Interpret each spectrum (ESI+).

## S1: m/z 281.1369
281.1367, 94 = C15H21O5+ (precursor); 147.0648, 12 = C6H11O4+; 135.0801, 100 = C9H11O+; 133.0620, 6; 129.0551, 9 = C6H9O3+; 119.0875, 6; 111.0442, 4 = C6H7O2+; 107.0862, 33 = C8H11+; 105.0697, 5 = C8H9+; 91.0563, 8; 69.0357, 15
ID: The ion is C15H21O5+. (p = 0.99). RT = 25 s

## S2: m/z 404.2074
404.2072, 38 = C22H30NO6+ (precursor); 387.1802, 100 = C22H27O6+ (loss of NH3); 369.1706, 9 = C22H25O5+ (loss of H2O + NH3); 281.1025, 9 = C14H17O6+; 267.1231, 33 = C14H19O5+; 147.0653, 13 = C6H11O4+; 129.0545, 10 = C6H9O3+; 121.0649, 60 = C8H9O+; 111.0441, 4 = C6H7O2+; 105.0702, 77 = C8H9+; 93.0705, 9 = C7H9+; 69.0349, 7
ID: Ion C22H30NO6+, likely [M+NH4]+ of C22H26O6; structure open. (p = 0.99). RT = 28 s.
Structure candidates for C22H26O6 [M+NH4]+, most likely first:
- Cc1ccc(C2OC3COC(c4ccc(C)cc4)OC3C(C(O)CO)O2)cc1, p=0.47
- Cc1cccc(C2OC3COC(c4cccc(C)c4)OC3C(C(O)CO)O2)c1, p=0.06
- Cc1ccccc1C1OC2COC(c3ccccc3C)OC2C(C(O)CO)O1, p=0.05
- Cc1ccc(C2OCC(C3OC(c4ccc(C)cc4)OC3C(O)CO)O2)cc1, p=0.04
- something else, p=0.38

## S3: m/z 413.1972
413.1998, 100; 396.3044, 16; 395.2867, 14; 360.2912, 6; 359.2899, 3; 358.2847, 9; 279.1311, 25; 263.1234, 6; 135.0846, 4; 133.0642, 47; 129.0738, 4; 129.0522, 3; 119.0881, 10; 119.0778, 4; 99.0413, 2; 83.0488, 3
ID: Not annotated. RT = 40 s

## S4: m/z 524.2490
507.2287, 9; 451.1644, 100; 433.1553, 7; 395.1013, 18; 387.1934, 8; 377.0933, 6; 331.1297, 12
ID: No confident match or formula. RT = 51 s

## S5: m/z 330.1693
313.1442, 58 = C19H21O4+ (loss of NH3); 289.1543, 8; 239.0702, 5; 205.0860, 33 = C12H13O3+; 149.0235, 100 = C8H5O3+; 91.0557, 66
ID: [M+NH4]+ of C19H20O4: Benzyl butyl phthalate, CCCCOC(=O)c1ccccc1C(=O)OCc1ccccc1, or an isomer much like it. Class: Benzene and substituted derivatives. (p = 0.99). RT = 64 s.
Structure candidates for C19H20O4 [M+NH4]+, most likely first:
- Benzyl butyl phthalate, CCCCOC(=O)c1ccccc1C(=O)OCc1ccccc1, p=0.99
- something else, p=0.01

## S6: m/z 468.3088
468.3080, 100 = C22H47NO7P+ (precursor); 451.3685, 1; 450.2967, 10 = C22H45NO6P+ (loss of H2O); 433.3221, 1; 415.3136, 2; 391.2236, 1 = C19H36O6P+ (loss of C3H11NO); 285.2413, 1 = C17H33O3+; 184.0728, 27 = C5H15NO4P+; 124.9993, 1 = C2H6O4P+; 104.1082, 5 = C5H14NO+
ID: Lipid: LPC 14:0 (C22H46NO7P, [M+H]+). The spectrum gives chain length, not branching or attachment site. RT = 65 s

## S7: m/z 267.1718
267.1721, 29 = C12H28O4P+ (precursor); 211.1103, 19 = C8H20O4P+ (loss of C4H8); 155.0465, 20 = C4H12O4P+; 98.9847, 100 = H4O4P+; 80.9746, 6 = H2O3P+
ID: C12H27O4P, seen as [M+H]+; assigned to Tributyl phosphate, CCCCOP(=O)(OCCCC)OCCCC. (p = 0.92). RT = 71 s.
Structure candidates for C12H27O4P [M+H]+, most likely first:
- Tributyl phosphate, CCCCOP(=O)(OCCCC)OCCCC, p=0.92
- something else, p=0.08

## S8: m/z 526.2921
526.2939, 100 = C27H45NO7P+ (precursor); 508.2818, 13 = C27H43NO6P+ (loss of H2O); 467.2765, 7; 385.2735, 42 = C25H37O3+; 354.2818, 3 = C24H36NO+
ID: Lipid: LPE 22:6 (C27H44NO7P, [M+H]+). Double-bond position and branching are not determined. RT = 75 s

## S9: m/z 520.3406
520.3381, 100 = C26H51NO7P+ (precursor); 518.6841, 2; 502.3290, 31 = C26H49NO6P+ (loss of H2O); 443.2564, 2 = C23H40O6P+ (loss of C3H11NO); 337.2734, 3 = C21H37O3+; 258.1099, 2 = C8H21NO6P+; 184.0730, 48 = C5H15NO4P+; 125.0001, 4 = C2H6O4P+; 104.1077, 14 = C5H14NO+; 86.0978, 3
ID: Fragments are those of a lysophosphatidylcholine. Mass fits LPC 18:2, C26H50NO7P, as [M+H]+. The chain is known only by its carbons and double bonds. RT = 80 s

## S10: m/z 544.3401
544.3381, 100 = C28H51NO7P+ (precursor); 526.3287, 16 = C28H49NO6P+ (loss of H2O); 485.2553, 2; 184.0730, 31 = C5H15NO4P+; 124.9995, 2 = C2H6O4P+; 104.1075, 8 = C5H14NO+; 86.0973, 1 = C5H12N+
ID: Fragments are those of a lysophosphatidylcholine. Mass fits LPC 20:4, C28H50NO7P, as [M+H]+. RT = 80 s

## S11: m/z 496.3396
496.3391, 100 = C24H51NO7P+ (precursor); 494.7614, 3; 478.3300, 45 = C24H49NO6P+ (loss of H2O); 419.2567, 3 = C21H40O6P+ (loss of C3H11NO); 313.2744, 8 = C19H37O3+; 258.1101, 3 = C8H21NO6P+; 184.0728, 70 = C5H15NO4P+; 124.9999, 7 = C2H6O4P+; 104.1076, 18 = C5H14NO+; 86.0976, 5 = C5H12N+
ID: LPC 16:0, C24H50NO7P, [M+H]+; lysophosphatidylcholine by its class-specific fragments. The spectrum gives chain length, not branching or attachment site. RT = 90 s

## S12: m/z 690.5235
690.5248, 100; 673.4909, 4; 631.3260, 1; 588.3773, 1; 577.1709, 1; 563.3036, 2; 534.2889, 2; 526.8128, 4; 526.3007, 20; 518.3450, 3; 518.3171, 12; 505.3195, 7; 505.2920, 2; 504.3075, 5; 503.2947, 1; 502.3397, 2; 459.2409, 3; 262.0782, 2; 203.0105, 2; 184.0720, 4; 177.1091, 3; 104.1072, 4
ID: Unassigned. RT = 93 s

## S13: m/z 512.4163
512.4156, 100 = C26H58NO8+ (precursor); 495.3912, 12 = C26H55O8+ (loss of NH3); 327.2016, 51 = C14H31O8+; 177.1116, 6 = C8H17O4+; 133.0859, 12 = C6H13O3+; 89.0605, 7 = C4H9O2+
ID: Ion C26H58NO8+, likely [M+NH4]+ of C26H54O8; structure open. Class: Organooxygen compounds. (p = 0.97). RT = 95 s.
Structure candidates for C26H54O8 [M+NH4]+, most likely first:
- Dodecylheptaglycol, CCCCCCCCCCCCOCCOCCOCCOCCOCCOCCOCCO, p=0.18
- CCCCCCCCCCC(C)OCCOCCOCCOCCOCCOCCOCCO (in silico), p=0.07
- CCCCCCCC(CCCC)OCCOCCOCCOCCOCCOCCOCCO, p=0.06
- something else, p=0.69

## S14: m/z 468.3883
468.3901, 100 = C24H54NO7+ (precursor); 451.3625, 24 = C24H51O7+ (loss of NH3); 283.1754, 76 = C12H27O7+; 177.1119, 8; 133.0859, 15; 89.0608, 9
ID: Ion C24H54NO7+, likely [M+NH4]+ of C24H50O7; structure open. (p = 0.98). RT = 97 s.
Structure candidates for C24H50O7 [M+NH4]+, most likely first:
- Hexaethylene glycol monododecyl ether, CCCCCCCCCCCCOCCOCCOCCOCCOCCOCCO, p=0.45
- CCCCCCCCCCC(C)OCCOCCOCCOCCOCCOCCO (in silico), p=0.04
- CCCCCCCC(CCCC)OCCOCCOCCOCCOCCOCCO, p=0.03
- something else, p=0.48

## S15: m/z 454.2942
454.2960, 100 = C21H45NO7P+ (precursor); 436.2828, 15 = C21H43NO6P+ (loss of H2O); 419.3488, 5; 413.2678, 5 = C19H42O7P+ (loss of C2H3N); 401.3385, 4; 393.2391, 2 = C19H38O6P+ (loss of C2H7NO); 353.1973, 2; 313.2742, 42 = C19H37O3+; 293.1800, 3; 282.2815, 5; 219.1748, 53 = C15H23O+; 88.1130, 2 = C5H14N+
ID: lysophosphatidylethanolamine; LPE 16:0; C21H44NO7P; [M+H]+. The spectrum gives chain length, not branching or attachment site. RT = 105 s

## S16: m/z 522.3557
522.3545, 100 = C26H53NO7P+ (precursor); 504.3447, 23 = C26H51NO6P+ (loss of H2O); 339.2896, 3 = C21H39O3+; 184.0732, 41 = C5H15NO4P+; 124.9999, 3 = C2H6O4P+; 104.1081, 10 = C5H14NO+; 86.0982, 2
ID: Lipid: LPC 18:1 (C26H52NO7P, [M+H]+). The chain is known only by its carbons and double bonds. RT = 108 s

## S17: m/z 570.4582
570.4582, 100 = C29H64NO9+ (precursor); 553.4313, 8 = C29H61O9+ (loss of NH3); 512.3611, 7; 511.2788, 7; 371.2285, 48 = C16H35O9+; 327.2026, 2 = C14H31O8+; 221.1387, 2 = C10H21O5+; 177.1121, 7 = C8H17O4+; 133.0860, 12 = C6H13O3+; 89.0608, 5 = C4H9O2+
ID: Ion C29H64NO9+, likely [M+NH4]+ of C29H60O9; structure open. Class: Organooxygen compounds. (p = 0.96). RT = 111 s.
Structure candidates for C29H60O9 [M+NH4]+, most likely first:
- CCCCCCCCCCCC(C)OCCOCCOCCOCCOCCOCCOCCOCCO, p=0.23
- CCCCCCCCCCCCCOCCOCCOCCOCCOCCOCCOCCOCCO, p=0.06
- CCCCCCC(CCCCCC)OCCOCCOCCOCCOCCOCCOCCOCCO (in silico), p=0.03
- something else, p=0.68

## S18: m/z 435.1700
435.1721, 100 = C19H33O7P2+ (precursor); 417.1550, 3; 379.1046, 13; 375.2160, 3; 319.1984, 2; 229.0022, 57 = C5H11O6P2+; 215.0859, 3 = C17H11+; 183.0412, 23; 165.0307, 14 = C5H10O4P+; 159.0233, 4; 147.1131, 3; 147.0206, 8 = C5H8O3P+; 129.0093, 2; 117.0111, 6
ID: Ion C19H33O7P2+, likely [M+H]+ of C19H32O7P2; structure open. (p = 0.94). RT = 115 s.
Structure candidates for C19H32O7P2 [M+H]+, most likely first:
- CC(C)(C)c1ccc(OP2OCC(CO)(COP(O)O)CO2)c(C(C)(C)C)c1 (in silico), p=0.20
- something else, p=0.80

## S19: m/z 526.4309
526.4330, 100 = C27H60NO8+ (precursor); 509.4046, 12 = C27H57O8+ (loss of NH3); 509.1883, 7; 453.1270, 2; 327.2025, 60 = C14H31O8+; 283.1768, 3 = C12H27O7+; 221.1380, 3; 177.1125, 8; 133.0861, 16; 89.0607, 8
ID: Ion C27H60NO8+, likely [M+NH4]+ of C27H56O8; structure open. (p = 0.92). RT = 115 s

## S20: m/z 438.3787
438.3799, 80 = C23H52NO6+ (precursor); 421.3530, 49 = C23H49O6+ (loss of NH3); 239.1495, 100 = C10H23O6+; 195.1225, 4 = C8H19O5+; 177.1124, 7; 133.0860, 27; 89.0607, 16
ID: Ion C23H52NO6+, likely [M+NH4]+ of C23H48O6; structure open. (p = 0.98). RT = 125 s.
Structure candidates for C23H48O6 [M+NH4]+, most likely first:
- 2-[2-[2-[2-(2-tridecoxyethoxy)ethoxy]ethoxy]ethoxy]ethanol, CCCCCCCCCCCCCOCCOCCOCCOCCOCCO, p=0.20
- CCCCCCCCCCCC(C)OCCOCCOCCOCCOCCO (in silico), p=0.08
- CC(C)CC(C)CCCC(C)CCOCCOCCOCCOCCOCCO, p=0.03
- something else, p=0.69

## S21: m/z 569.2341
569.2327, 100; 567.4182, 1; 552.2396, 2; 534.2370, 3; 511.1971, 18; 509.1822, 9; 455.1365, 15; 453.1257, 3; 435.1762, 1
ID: No annotation. RT = 126 s

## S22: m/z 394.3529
394.3543, 51 = C21H48NO5+ (precursor); 377.3272, 71 = C21H45O5+ (loss of NH3); 195.1230, 100 = C8H19O5+; 177.1115, 6; 151.0972, 4 = C6H15O4+; 133.0855, 19; 89.0605, 17
ID: Ion C21H48NO5+, likely [M+NH4]+ of C21H44O5; structure open. (p = 0.95). RT = 130 s.
Structure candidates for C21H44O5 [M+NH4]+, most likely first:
- 2-[2-[2-(2-tridecoxyethoxy)ethoxy]ethoxy]ethanol, CCCCCCCCCCCCCOCCOCCOCCOCCO, p=0.26
- 2-[2-[2-[2-(11-methyldodecoxy)ethoxy]ethoxy]ethoxy]ethanol, CC(C)CCCCCCCCCCOCCOCCOCCOCCO, p=0.03
- something else, p=0.71

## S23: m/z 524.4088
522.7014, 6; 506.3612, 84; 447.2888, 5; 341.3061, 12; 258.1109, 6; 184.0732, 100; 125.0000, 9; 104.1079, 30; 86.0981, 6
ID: Unknown. RT = 138 s

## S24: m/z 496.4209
496.4216, 100 = C26H58NO7+ (precursor); 479.3948, 19 = C26H55O7+ (loss of NH3); 283.1755, 67 = C12H27O7+; 177.1114, 8; 133.0858, 14; 89.0602, 9
ID: Ion C26H58NO7+, likely [M+NH4]+ of C26H54O7; structure open. (p = 0.99). RT = 143 s.
Structure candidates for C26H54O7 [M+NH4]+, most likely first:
- 3,6,9,12,15,18-Hexaoxadotriacontan-1-ol, CCCCCCCCCCCCCCOCCOCCOCCOCCOCCOCCO, p=0.30
- CCCCCCCCCCCCC(C)OCCOCCOCCOCCOCCOCCO (in silico), p=0.07
- something else, p=0.63

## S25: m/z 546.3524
546.3524, 99 = C26H54NNaO7P+ (precursor); 487.2790, 100 = C23H45NaO7P+ (loss of C3H9N); 341.3059, 14 = C21H41O3+; 146.9816, 8 = C2H5NaO4P+; 104.1079, 15 = C5H14NO+
ID: Lipid LPC 18:0 (C26H54NO7P, [M+Na]+), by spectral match. Branching and the place of the chain on the backbone are not determined. RT = 146 s

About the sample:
Sample origin: Homo sapiens
Clinical group: scleroderma, low risk of PAH
Method: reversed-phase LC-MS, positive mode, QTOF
Treatment: rest
Material: plasma
Data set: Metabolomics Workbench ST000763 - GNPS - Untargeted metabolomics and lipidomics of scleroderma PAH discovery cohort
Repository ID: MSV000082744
